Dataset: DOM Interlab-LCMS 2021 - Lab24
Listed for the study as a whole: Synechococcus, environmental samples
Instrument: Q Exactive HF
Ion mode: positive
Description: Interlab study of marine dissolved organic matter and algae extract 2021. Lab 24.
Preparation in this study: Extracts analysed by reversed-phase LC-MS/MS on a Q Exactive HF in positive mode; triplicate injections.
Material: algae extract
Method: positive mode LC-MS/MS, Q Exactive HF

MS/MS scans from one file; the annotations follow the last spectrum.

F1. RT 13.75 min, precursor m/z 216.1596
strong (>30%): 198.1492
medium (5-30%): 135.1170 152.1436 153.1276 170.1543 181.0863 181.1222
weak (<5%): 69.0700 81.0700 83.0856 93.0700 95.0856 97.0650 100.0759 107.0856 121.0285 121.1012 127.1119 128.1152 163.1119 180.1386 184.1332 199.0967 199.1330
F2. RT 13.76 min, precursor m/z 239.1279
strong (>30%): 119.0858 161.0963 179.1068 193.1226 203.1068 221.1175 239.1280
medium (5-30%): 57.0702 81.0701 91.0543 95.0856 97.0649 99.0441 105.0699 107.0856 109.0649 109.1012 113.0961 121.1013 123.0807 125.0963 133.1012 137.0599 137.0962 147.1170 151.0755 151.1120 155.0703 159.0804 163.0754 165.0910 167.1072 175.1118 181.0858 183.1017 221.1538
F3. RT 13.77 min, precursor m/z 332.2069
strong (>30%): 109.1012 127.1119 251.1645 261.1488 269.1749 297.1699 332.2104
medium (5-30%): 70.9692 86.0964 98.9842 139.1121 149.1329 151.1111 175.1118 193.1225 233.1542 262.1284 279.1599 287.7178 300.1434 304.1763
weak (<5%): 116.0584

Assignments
F1 (216.1596): Ion C11H22NO3+, likely [M+H]+ of C11H21NO3; structure open.
Possible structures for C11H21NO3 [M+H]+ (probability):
  11-amino-11-oxoundecanoic acid, NC(=O)CCCCCCCCCC(=O)O (in silico) 0.19
  11-amino-2-oxoundecanoic acid, NCCCCCCCCCC(=O)C(=O)O 0.03
  not listed 0.78
F2 (239.1279): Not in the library, but it fragments like Methyl jasmonate (CCC=CCC1C(=O)CCC1CC(=O)OC) offset by +13.9793 = +O -H2. 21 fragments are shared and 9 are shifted. That gives C13H18O4 ([M+H]+). The link is tentative.
F3 (332.2069): Ion C16H30NO6+, likely [M+NH4]+ of C16H26O6; structure open.
